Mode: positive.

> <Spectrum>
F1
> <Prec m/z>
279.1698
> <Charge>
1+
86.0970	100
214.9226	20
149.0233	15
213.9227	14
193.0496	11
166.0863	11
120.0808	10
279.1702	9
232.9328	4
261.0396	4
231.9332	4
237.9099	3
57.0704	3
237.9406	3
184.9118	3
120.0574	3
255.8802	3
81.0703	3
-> Ion C15H23N2O3+, likely [M+H]+ of C15H22N2O3; structure open. Likely class: Carboxylic acids and derivatives. Confidence 0.93. tR 425 s.
Fragment ions: 279.1702 C15H23N2O3+ precursor; 166.0863 C9H12NO2+ (C6H11NO lost); 149.0233 C8H5O3+ (C7H18N2 lost); 120.0808 C8H10N+ (C7H13NO3 lost); 86.0970 C5H12N+ (C10H11NO3 lost)
Ranked candidates for C15H22N2O3 [M+H]+: H-Leu-Phe-OH, CC(C)CC(N)C(=O)NC(Cc1ccccc1)C(=O)O, p=0.08; H-Ile-Phe, CCC(C)C(N)C(=O)NC(Cc1ccccc1)C(=O)O, p=0.04; none of these, p=0.88

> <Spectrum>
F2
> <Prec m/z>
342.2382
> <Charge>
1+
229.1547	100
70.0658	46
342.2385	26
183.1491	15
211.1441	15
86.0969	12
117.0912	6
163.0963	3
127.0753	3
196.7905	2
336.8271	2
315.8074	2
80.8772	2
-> Putatively diprotin A (C17H31N3O4, [M+H]+): CCC(C)C(N)C(=O)N1CCCC1C(=O)NC(C(=O)O)C(C)CC Stereochemistry is not determined. Class: Organic acids and derivatives / Carboxylic acids and derivatives. tR 426 s.
Fragment ions: 342.2385 C17H32N3O4+ precursor; 229.1547 C11H21N2O3+ (C6H11NO lost); 211.1441 C11H19N2O2+ (C6H13NO2 lost); 183.1491 C10H19N2O+ (C7H13NO3 lost); 86.0969 C5H12N+; 70.0658 C4H8N+

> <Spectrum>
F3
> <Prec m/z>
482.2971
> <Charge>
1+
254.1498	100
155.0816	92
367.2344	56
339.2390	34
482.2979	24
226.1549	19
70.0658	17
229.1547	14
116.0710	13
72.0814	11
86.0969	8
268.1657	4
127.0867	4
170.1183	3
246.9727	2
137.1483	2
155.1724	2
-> Ion C23H40N5O6+, likely [M+H]+ of C23H39N5O6; structure open. Likely class: Polypeptides. Confidence 0.97. tR 429 s.
Fragment ions: 482.2979 C23H40N5O6+ precursor; 367.2344 C18H31N4O4+ (C5H9NO2 lost); 339.2390 C17H31N4O3+ (C6H9NO3 lost); 268.1657 C13H22N3O3+; 254.1498 C12H20N3O3+; 229.1547 C11H21N2O3+; 226.1549 C11H20N3O2+; 155.0816 C7H11N2O2+; 116.0710 C5H10NO2+; 86.0969 C5H12N+; 72.0814 C4H10N+; 70.0658 C4H8N+

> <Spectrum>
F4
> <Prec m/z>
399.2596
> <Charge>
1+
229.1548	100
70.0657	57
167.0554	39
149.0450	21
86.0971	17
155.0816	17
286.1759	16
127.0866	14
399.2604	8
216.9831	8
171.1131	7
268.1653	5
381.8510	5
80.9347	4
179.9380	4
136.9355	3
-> Ion C19H35N4O5+, likely [M+H]+ of C19H34N4O5; structure open. Likely class: Polypeptides. Confidence 0.96. tR 430 s.
Fragment ions: 399.2604 C19H35N4O5+ precursor; 286.1759 C13H24N3O4+ (C6H11NO lost); 268.1653 C13H22N3O3+ (C6H13NO2 lost); 229.1548 C11H21N2O3+ (C8H14N2O2 lost); 171.1131 C8H15N2O2+; 155.0816 C7H11N2O2+; 149.0450 C5H9O5+; 127.0866 C6H11N2O+; 86.0971 C5H12N+; 70.0657 C4H8N+
Ranked candidates for C19H34N4O5 [M+H]+: CC(C)CC(N)C(=O)NCC(=O)N1CCCC1C(=O)NC(CC(C)C)C(=O)O (in silico), p=0.04; CCC(C)C(NC(=O)C1CCCN1C(=O)CNC(=O)C(N)CC(C)C)C(=O)O (in silico), p=0.03; CCC(C)C(N)C(=O)NCC(=O)N1CCCC1C(=O)NC(CC(C)C)C(=O)O (in silico), p=0.03; none of these, p=0.90

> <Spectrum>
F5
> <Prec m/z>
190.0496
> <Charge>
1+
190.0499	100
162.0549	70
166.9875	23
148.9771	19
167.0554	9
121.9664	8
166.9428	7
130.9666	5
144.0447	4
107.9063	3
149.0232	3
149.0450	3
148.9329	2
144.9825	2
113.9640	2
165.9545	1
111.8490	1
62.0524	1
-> Ion C10H8NO3+, likely [M+H]+ of C10H7NO3; structure open. Confidence 0.96. tR 431 s.
Fragment ions: 190.0499 C10H8NO3+ precursor; 162.0549 C9H8NO2+ (CO lost); 149.0232 C8H5O3+ (C2H3N lost); 144.0447 C9H6NO+ (CH2O2 lost)
Ranked candidates for C10H7NO3 [M+H]+: Kynurenic acid, O=C(O)c1cc(=O)c2ccccc2[nH]1, p=0.36; 8-hydroxy-2-quinolinecarboxylic acid, O=C(O)c1ccc2cccc(O)c2n1, p=0.21; none of these, p=0.43

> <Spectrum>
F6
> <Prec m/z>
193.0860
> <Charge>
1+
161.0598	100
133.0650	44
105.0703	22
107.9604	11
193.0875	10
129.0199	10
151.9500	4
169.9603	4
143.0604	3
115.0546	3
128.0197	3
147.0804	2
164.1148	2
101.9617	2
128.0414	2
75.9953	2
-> The ion is C11H13O3+. Likely class: Phenols. Confidence 1.00. tR 435 s.
Fragment ions: 193.0875 C11H13O3+ precursor; 161.0598 C10H9O2+ (CH4O lost); 133.0650 C9H9O+ (C2H4O2 lost); 105.0703 C8H9+ (C3H4O3 lost)

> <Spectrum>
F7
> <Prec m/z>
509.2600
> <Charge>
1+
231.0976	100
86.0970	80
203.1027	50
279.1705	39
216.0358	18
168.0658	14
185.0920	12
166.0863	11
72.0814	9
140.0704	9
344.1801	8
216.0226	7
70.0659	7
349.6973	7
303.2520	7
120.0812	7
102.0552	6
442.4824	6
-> Ion C24H37N4O8+, likely [M+H]+ of C24H36N4O8; structure open. Confidence 0.99. tR 438 s.
Fragment ions: 279.1705 C15H23N2O3+; 231.0976 C9H15N2O5+; 203.1027 C8H15N2O4+; 185.0920 C8H13N2O3+; 168.0658 C8H10NO3+; 166.0863 C9H12NO2+; 140.0704 C7H10NO2+; 120.0812 C8H10N+; 102.0552 C4H8NO2+; 86.0970 C5H12N+; 72.0814 C4H10N+; 70.0659 C4H8N+
Ranked candidates for C24H36N4O8 [M+H]+: CC(C)CC(NC(=O)C(CCC(=O)O)NC(=O)C(N)C(C)O)C(=O)NC(Cc1ccccc1)C(=O)O (in silico), p=0.11; CCC(C)C(NC(=O)C(CCC(=O)O)NC(=O)C(N)C(C)O)C(=O)NC(Cc1ccccc1)C(=O)O (in silico), p=0.07; none of these, p=0.82

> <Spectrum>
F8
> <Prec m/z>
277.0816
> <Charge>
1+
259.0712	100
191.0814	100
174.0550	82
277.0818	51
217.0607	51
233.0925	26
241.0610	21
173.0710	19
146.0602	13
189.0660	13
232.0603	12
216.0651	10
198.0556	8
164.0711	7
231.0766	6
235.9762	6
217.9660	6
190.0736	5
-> Ion C13H13N2O5+, likely [M+H]+ of C13H12N2O5; structure open. Confidence 0.72. tR 446 s.
Fragment ions: 277.0818 C13H13N2O5+ precursor; 259.0712 C13H11N2O4+ (H2O lost); 241.0610 C13H9N2O3+ (2 H2O lost); 233.0925 C12H13N2O3+ (CO2 lost); 232.0603 C12H10NO4+ (CH3NO lost); 231.0766 C12H11N2O3+ (CH2O2 lost); 217.0607 C11H9N2O3+ (C2H4O2 lost); 216.0651 C12H10NO3+ (CH3NO2 lost); 198.0556 C12H8NO2+ (CH5NO3 lost); 191.0814 C10H11N2O2+ (C3H2O3 lost); 189.0660 C10H9N2O2+ (C3H4O3 lost); 174.0550 C10H8NO2+ (C3H5NO3 lost); 173.0710 C10H9N2O+ (C3H4O4 lost); 164.0711 C9H10NO2+ (C4H3NO3 lost); 146.0602 C9H8NO+ (C4H5NO4 lost)

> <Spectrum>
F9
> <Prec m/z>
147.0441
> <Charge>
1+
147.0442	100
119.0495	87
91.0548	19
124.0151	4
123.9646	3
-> The ion is C9H7O2+. Confidence 1.00. tR 449 s.
Fragment ions: 147.0442 C9H7O2+ precursor; 119.0495 C8H7O+ (CO lost); 91.0548 C7H7+ (C2O2 lost)

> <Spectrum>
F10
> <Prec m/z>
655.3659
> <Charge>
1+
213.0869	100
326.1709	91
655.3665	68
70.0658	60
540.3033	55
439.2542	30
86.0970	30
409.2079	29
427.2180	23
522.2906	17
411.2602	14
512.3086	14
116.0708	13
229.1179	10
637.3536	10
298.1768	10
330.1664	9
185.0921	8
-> Ion C30H51N6O10+, likely [M+H]+ of C30H50N6O10; structure open. Confidence 0.99. tR 451 s.
Fragment ions: 655.3665 C30H51N6O10+ precursor; 540.3033 C25H42N5O8+ (C5H9NO2 lost); 522.2906 C22H42N4O10+•; 512.3086 C24H42N5O7+ (C6H9NO3 lost); 439.2542 C20H39O10+; 330.1664 C14H24N3O6+; 298.1768 C14H24N3O4+; 213.0869 C9H13N2O4+; 185.0921 C8H13N2O3+; 116.0708 C5H10NO2+; 86.0970 C5H12N+; 70.0658 C4H8N+

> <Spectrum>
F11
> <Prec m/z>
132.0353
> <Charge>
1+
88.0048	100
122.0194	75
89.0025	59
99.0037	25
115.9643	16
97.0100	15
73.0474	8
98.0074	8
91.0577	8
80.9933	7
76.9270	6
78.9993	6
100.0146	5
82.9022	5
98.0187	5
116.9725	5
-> Not annotated. tR 453 s.

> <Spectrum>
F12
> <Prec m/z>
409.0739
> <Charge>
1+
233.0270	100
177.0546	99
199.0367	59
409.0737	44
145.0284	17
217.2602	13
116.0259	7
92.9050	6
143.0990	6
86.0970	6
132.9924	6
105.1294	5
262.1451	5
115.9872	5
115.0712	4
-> O-Feruloylgalactaric acid, COc1cc(C=CC(=O)OC(C(=O)O)C(O)C(O)C(O)C(=O)O)ccc1O or a close isomer (C16H18O11, [M+Na]+). Likely class: Organooxygen compounds. Confidence 0.94. tR 460 s.
Fragment ions: 409.0737 C16H18NaO11+ precursor; 233.0270 C6H10NaO8+ (C10H8O3 lost); 199.0367 C10H8NaO3+; 177.0546 C10H9O3+; 145.0284 C9H5O2+
Ranked candidates for C16H18O11 [M+Na]+: O-Feruloylgalactaric acid, COc1cc(C=CC(=O)OC(C(=O)O)C(O)C(O)C(O)C(=O)O)ccc1O, p=0.47; none of these, p=0.53

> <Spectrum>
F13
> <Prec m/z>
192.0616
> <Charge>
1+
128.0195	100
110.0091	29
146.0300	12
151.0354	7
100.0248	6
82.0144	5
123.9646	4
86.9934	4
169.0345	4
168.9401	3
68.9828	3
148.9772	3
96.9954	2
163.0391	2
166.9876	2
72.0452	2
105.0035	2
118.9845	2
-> No confident match or formula. tR 463 s.

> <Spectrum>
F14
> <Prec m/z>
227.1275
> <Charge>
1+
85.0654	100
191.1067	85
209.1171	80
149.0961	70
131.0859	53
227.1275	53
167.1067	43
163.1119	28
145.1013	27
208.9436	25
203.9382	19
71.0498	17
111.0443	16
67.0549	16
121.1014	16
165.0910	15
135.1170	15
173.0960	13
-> Tentative: 12-hydroxyjasmonic acid (C12H18O4, [M+H]+), C1CC(=O)C(CC=CCCO)C1CC(=O)O, or a close isomer. Class: Fatty Acyls. tR 481 s.
Fragment ions: 227.1275 C12H19O4+ precursor; 209.1171 C12H17O3+ (H2O lost); 191.1067 C12H15O2+ (2 H2O lost); 173.0960 C12H13O+ (3 H2O lost); 167.1067 C10H15O2+ (C2H4O2 lost); 165.0910 C10H13O2+ (C2H6O2 lost); 163.1119 C11H15O+ (CH2O2 + H2O lost); 149.0961 C10H13O+ (C2H6O3 lost); 145.1013 C11H13+ (CH6O4 lost); 131.0859 C10H11+ (C2H8O4 lost); 111.0443 C6H7O2+ (C6H12O2 lost); 85.0654 C5H9O+ (C7H10O3 lost); 71.0498 C4H7O+ (C8H12O3 lost); 67.0549 C5H7+ (C7H12O4 lost)

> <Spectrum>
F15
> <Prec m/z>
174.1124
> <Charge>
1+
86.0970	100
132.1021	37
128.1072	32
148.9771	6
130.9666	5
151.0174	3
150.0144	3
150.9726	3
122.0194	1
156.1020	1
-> Ion C8H16NO3+, likely [M+H]+ of C8H15NO3; structure open. Likely class: Carboxylic acids and derivatives. Confidence 0.98. tR 485 s.
Fragment ions: 132.1021 C6H14NO2+ (C2H2O lost); 128.1072 C7H14NO+ (CH2O2 lost); 86.0970 C5H12N+ (C3H4O3 lost)
Ranked candidates for C8H15NO3 [M+H]+: N-acetyl-l-leucine, CC(=O)NC(CC(C)C)C(=O)O, p=0.19; N-Acetyl-allo-isoleucine, CCC(C)C(NC(C)=O)C(=O)O, p=0.12; N-acetyl-d-norleucine, CCCCC(NC(C)=O)C(=O)O, p=0.10; none of these, p=0.59

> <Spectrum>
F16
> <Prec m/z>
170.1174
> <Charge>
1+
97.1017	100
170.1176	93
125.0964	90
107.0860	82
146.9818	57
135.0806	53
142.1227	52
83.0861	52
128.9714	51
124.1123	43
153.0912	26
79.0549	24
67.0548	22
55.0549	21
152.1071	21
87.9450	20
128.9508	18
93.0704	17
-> The ion is C9H16NO2+. Confidence 1.00. tR 486 s.
Fragment ions: 170.1176 C9H16NO2+ precursor; 153.0912 C9H13O2+ (NH3 lost); 152.1071 C9H14NO+ (H2O lost); 142.1227 C8H16NO+ (CO lost); 135.0806 C9H11O+ (H2O + NH3 lost); 125.0964 C8H13O+ (CH3NO lost); 124.1123 C8H14N+ (CH2O2 lost); 107.0860 C8H11+ (CH5NO2 lost); 97.1017 C7H13+ (C2H3NO2 lost); 93.0704 C7H9+ (C2H7NO2 lost); 83.0861 C6H11+ (C3H5NO2 lost); 79.0549 C6H7+ (C3H9NO2 lost); 67.0548 C5H7+ (C4H9NO2 lost); 55.0549 C4H7+ (C5H9NO2 lost)

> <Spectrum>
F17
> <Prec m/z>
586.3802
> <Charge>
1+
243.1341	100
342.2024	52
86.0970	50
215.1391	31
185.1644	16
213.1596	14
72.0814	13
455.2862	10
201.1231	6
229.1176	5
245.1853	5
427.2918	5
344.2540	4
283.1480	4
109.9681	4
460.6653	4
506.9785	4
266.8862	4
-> Ion C28H52N5O8+, likely [M+H]+ of C28H51N5O8; structure open. Likely class: Carboxylic acids and derivatives. Confidence 0.99. tR 487 s.
Fragment ions: 455.2862 C22H39N4O6+ (C6H13NO2 lost); 427.2918 C21H39N4O5+ (C7H13NO3 lost); 344.2540 C17H34N3O4+; 342.2024 C16H28N3O5+; 283.1480 C22H19+; 243.1341 C11H19N2O4+; 215.1391 C10H19N2O3+; 213.1596 C11H21N2O2+; 201.1231 C9H17N2O3+; 185.1644 C10H21N2O+; 86.0970 C5H12N+; 72.0814 C4H10N+

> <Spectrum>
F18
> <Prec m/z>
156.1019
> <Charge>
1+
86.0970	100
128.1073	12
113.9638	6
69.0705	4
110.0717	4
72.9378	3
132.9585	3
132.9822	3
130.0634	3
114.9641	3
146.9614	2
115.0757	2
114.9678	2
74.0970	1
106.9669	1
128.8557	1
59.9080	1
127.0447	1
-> The ion is C8H14NO2+. Confidence 0.97. tR 488 s.
Fragment ions: 128.1073 C7H14NO+ (CO lost); 86.0970 C5H12N+ (C3H2O2 lost); 69.0705 C5H9+ (C3H5NO2 lost)

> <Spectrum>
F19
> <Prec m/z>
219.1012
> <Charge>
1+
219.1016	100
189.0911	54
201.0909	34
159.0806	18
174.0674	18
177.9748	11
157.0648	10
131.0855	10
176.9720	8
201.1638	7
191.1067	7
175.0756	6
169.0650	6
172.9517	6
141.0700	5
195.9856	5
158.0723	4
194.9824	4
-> The ion is C13H15O3+. Confidence 1.00. tR 488 s.
Fragment ions: 219.1016 C13H15O3+ precursor; 201.0909 C13H13O2+ (H2O lost); 191.1067 C12H15O2+ (CO lost); 189.0911 C12H13O2+ (CH2O lost); 175.0756 C11H11O2+ (C2H4O lost); 174.0674 C11H10O2+•; 169.0650 C12H9O+ (CH6O2 lost); 159.0806 C11H11O+ (C2H4O2 lost); 157.0648 C11H9O+ (C2H6O2 lost); 141.0700 C11H9+ (C2H6O3 lost); 131.0855 C10H11+ (C3H4O3 lost)

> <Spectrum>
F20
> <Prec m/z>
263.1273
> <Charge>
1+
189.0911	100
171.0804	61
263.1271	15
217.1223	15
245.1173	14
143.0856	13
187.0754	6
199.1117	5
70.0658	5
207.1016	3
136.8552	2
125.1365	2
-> The ion is C15H19O4+. Confidence 1.00. tR 489 s.
Fragment ions: 263.1271 C15H19O4+ precursor; 245.1173 C15H17O3+ (H2O lost); 217.1223 C14H17O2+ (CH2O2 lost); 199.1117 C14H15O+ (CH2O2 + H2O lost); 189.0911 C12H13O2+ (C3H6O2 lost); 187.0754 C12H11O2+ (C3H8O2 lost); 171.0804 C12H11O+ (C3H8O3 lost); 143.0856 C11H11+ (C4H8O4 lost)

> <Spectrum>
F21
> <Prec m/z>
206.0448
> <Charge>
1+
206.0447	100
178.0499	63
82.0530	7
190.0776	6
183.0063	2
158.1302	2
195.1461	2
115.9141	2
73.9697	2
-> Ion C10H8NO4+, likely [M+H]+ of C10H7NO4; structure open. Confidence 0.95. tR 498 s.
Fragment ions: 206.0447 C10H8NO4+ precursor; 178.0499 C9H8NO3+ (CO lost)
Ranked candidates for C10H7NO4 [M+H]+: xanthurenic acid, O=C(O)c1cc(O)c2cccc(O)c2n1, p=0.49; 8,9-dihydro-7H-furo[3,4-g]indolizine-1,3,5-trione, O=C1OC(=O)c2c1cc(=O)n1c2CCC1, p=0.05; none of these, p=0.46

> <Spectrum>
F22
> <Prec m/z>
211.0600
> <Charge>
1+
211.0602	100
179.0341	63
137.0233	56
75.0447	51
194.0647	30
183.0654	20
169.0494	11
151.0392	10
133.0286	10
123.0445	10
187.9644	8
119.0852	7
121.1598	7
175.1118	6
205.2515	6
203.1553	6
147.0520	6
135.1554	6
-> Ion formula probably C10H11O5+. Confidence 0.88. tR 508 s.
Fragment ions: 211.0602 C10H11O5+ precursor; 183.0654 C9H11O4+ (CO lost); 179.0341 C9H7O4+ (CH4O lost); 169.0494 C8H9O4+ (C2H2O lost); 151.0392 C8H7O3+ (C2H4O2 lost); 137.0233 C7H5O3+ (C3H6O2 lost); 133.0286 C8H5O2+ (C2H6O3 lost); 123.0445 C7H7O2+ (C3H4O3 lost); 75.0447 C3H7O2+ (C7H4O3 lost)

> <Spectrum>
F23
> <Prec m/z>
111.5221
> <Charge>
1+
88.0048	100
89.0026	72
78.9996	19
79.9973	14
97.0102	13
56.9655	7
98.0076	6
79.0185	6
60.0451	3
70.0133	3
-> Unknown. tR 508 s.

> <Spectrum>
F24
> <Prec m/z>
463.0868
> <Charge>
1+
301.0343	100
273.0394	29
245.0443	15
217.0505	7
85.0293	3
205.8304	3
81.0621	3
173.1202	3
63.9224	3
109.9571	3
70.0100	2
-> The ion is C21H19O12+. Confidence 0.98. tR 516 s.
Fragment ions: 301.0343 C15H9O7+ (C6H10O5 lost); 273.0394 C14H9O6+ (C7H10O6 lost); 245.0443 C13H9O5+; 217.0505 C12H9O4+

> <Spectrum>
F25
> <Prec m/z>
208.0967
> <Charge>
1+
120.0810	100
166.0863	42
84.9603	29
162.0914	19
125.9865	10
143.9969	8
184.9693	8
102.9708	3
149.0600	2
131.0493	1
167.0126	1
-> C11H13NO3, seen as [M+H]+. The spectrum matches N-acetylphenylalanine, CC(=O)NC(Cc1ccccc1)C(=O)O (MSI level 2). (Organic acids and derivatives / Carboxylic acids and derivatives). tR 516 s.
Fragment ions: 166.0863 C9H12NO2+ (C2H2O lost); 162.0914 C10H12NO+ (CH2O2 lost); 149.0600 C9H9O2+ from *C(Cc1ccccc1)C(=O)O; 131.0493 C9H7O+ (C2H7NO2 lost); 120.0810 C8H10N+ phenylalanine immonium

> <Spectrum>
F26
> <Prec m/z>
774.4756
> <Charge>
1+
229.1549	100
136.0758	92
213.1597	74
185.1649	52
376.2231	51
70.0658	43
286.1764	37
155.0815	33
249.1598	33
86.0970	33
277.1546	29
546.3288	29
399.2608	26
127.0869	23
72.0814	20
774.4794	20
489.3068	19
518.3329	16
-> Ion C39H64N7O9+, likely [M+H]+ of C39H63N7O9; structure open. Confidence 0.99. tR 516 s.
Fragment ions: 774.4794 C39H64N7O9+ precursor; 546.3288 C28H44N5O6+; 376.2231 C20H30N3O4+; 286.1764 C13H24N3O4+; 277.1546 C15H21N2O3+; 249.1598 C14H21N2O2+; 229.1549 C11H21N2O3+; 213.1597 C11H21N2O2+; 185.1649 C10H21N2O+; 155.0815 C7H11N2O2+; 136.0758 C8H10NO+; 127.0869 C6H11N2O+; 86.0970 C5H12N+; 72.0814 C4H10N+; 70.0658 C4H8N+

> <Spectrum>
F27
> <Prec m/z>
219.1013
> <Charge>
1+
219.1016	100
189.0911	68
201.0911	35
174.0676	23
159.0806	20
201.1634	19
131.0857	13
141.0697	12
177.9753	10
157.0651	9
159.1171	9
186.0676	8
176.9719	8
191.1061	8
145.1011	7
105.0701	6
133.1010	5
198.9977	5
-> The ion is C13H15O3+. Confidence 1.00. tR 518 s.
Fragment ions: 219.1016 C13H15O3+ precursor; 201.0911 C13H13O2+ (H2O lost); 189.0911 C12H13O2+ (CH2O lost); 186.0676 C12H10O2+•; 174.0676 C11H10O2+•; 159.0806 C11H11O+ (C2H4O2 lost); 157.0651 C11H9O+ (C2H6O2 lost); 145.1011 C11H13+ (C2H2O3 lost); 141.0697 C11H9+ (C2H6O3 lost); 133.1010 C10H13+ (C3H2O3 lost); 131.0857 C10H11+ (C3H4O3 lost); 105.0701 C8H9+ (C5H6O3 lost)

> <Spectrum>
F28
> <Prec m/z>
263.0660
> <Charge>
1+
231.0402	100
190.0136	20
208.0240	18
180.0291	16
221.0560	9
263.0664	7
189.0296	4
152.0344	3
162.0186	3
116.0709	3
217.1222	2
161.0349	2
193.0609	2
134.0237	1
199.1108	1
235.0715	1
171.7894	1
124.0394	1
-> Ion formula probably C12H11N2O5+. Confidence 0.76. tR 525 s.
Fragment ions: 263.0664 C12H11N2O5+ precursor; 231.0402 C11H7N2O4+ (CH4O lost); 221.0560 C10H9N2O4+ (C2H2O lost); 208.0240 C9H6NO5+ (C3H5N lost); 180.0291 C8H6NO4+ (C4H5NO lost)

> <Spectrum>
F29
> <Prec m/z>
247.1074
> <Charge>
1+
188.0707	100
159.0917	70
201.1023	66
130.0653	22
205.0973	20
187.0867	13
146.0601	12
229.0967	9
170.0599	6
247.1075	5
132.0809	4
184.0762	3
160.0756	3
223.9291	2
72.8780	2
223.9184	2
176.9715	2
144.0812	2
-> [M+H]+, C13H14N2O3, CC(O)=NC(Cc1c[nH]c2ccccc12)C(=O)O, N-Acetyltryptophan [level 2]. Compound class: Organic acids and derivatives > Carboxylic acids and derivatives. tR 530 s.
Fragment ions: 247.1075 C13H15N2O3+ precursor; 205.0973 C11H13N2O2+ (C2H2O lost); 201.1023 C12H13N2O+ (CH2O2 lost); 188.0707 C11H10NO2+ from *C(Cc1c[nH]c2ccccc12)C(=O)O; 187.0867 C11H11N2O+ (C2H4O2 lost); 184.0762 C12H10NO+ (CH5NO2 lost); 170.0599 C11H8NO+ (C2H7NO2 lost); 160.0756 C10H10NO+ (C3H5NO2 lost); 159.0917 C10H11N2+ tryptophan immonium; 146.0601 C9H8NO+ (C4H7NO2 lost); 144.0812 C10H10N+ (C3H5NO3 lost); 132.0809 C9H10N+ from *Cc1c[nH]c2ccccc12; 130.0653 C9H8N+ indolylmethyl (quinolinium)

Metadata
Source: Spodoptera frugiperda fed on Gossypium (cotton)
MS platform: Q Exactive
Preparation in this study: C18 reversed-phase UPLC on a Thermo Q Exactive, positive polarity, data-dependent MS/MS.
Material: larval midgut content
Method: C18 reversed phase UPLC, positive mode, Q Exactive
Title: Massive Cotton pos gutcontent faeces
MassIVE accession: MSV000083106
